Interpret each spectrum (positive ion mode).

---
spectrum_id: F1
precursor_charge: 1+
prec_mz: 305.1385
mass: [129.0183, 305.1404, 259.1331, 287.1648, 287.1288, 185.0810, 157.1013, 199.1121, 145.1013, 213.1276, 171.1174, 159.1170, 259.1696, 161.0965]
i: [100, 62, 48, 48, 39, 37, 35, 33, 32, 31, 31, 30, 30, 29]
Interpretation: The ion is C17H21O5+. Eluted at 20 s.
Annotated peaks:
305.1404 C17H21O5+ precursor
287.1288 C17H19O4+ (H2O lost)
259.1331 C16H19O3+ (CH2O2 lost)
213.1276 C15H17O+ (C2H4O4 lost)
199.1121 C14H15O+ (C3H6O4 lost)
185.0810 C9H13O4+ (C8H8O lost)
171.1174 C13H15+ (C4H6O5 lost)
161.0965 C11H13O+ (C6H8O4 lost)
159.1170 C12H15+ (C5H6O5 lost)
157.1013 C12H13+ (C5H8O5 lost)
145.1013 C11H13+ (C6H8O5 lost)
129.0183 C5H5O4+ (C12H16O lost)

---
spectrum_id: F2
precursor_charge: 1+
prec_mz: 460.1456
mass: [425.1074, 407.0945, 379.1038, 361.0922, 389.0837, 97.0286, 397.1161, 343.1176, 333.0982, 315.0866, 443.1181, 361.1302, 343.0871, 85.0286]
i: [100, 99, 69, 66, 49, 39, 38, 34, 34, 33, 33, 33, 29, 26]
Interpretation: The ion is C19H26NO12+. Eluted at 94 s.
Annotated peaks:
443.1181 C19H23O12+ (NH3 lost)
425.1074 C19H21O11+ (H2O + NH3 lost)
379.1038 C18H19O9+ (CH7NO3 lost)
361.0922 C18H17O8+ (CH9NO4 lost)
343.0871 C11H19O12+ (C8H7N lost)
333.0982 C17H17O7+ (C2H9NO5 lost)
315.0866 C17H15O6+ (C2H11NO6 lost)
97.0286 C5H5O2+
85.0286 C4H5O2+

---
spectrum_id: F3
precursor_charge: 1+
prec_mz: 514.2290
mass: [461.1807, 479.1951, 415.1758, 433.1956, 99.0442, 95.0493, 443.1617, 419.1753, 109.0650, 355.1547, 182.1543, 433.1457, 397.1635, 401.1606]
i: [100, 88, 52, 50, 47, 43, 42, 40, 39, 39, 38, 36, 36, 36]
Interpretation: The ion is C24H36NO11+. Eluted at 344 s.
Annotated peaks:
461.1807 C24H29O9+ (2 H2O + NH3 lost)
433.1956 C19H31NO10+•
415.1758 C23H27O7+ (CH9NO4 lost)
401.1606 C22H25O7+ (C2H11NO4 lost)
355.1547 C21H23O5+ (C3H13NO6 lost)
182.1543 C11H20NO+
109.0650 C7H9O+
99.0442 C5H7O2+
95.0493 C6H7O+

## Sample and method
Source given for the study: environmental samples
Mass spectrometer: Q Exactive
Study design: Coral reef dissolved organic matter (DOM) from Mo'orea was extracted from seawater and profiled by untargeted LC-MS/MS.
Method: Q Exactive LC-MS/MS, PPL extract
Material: seawater DOM (PPL extract)
Setting: coral reef, Mo'orea
Data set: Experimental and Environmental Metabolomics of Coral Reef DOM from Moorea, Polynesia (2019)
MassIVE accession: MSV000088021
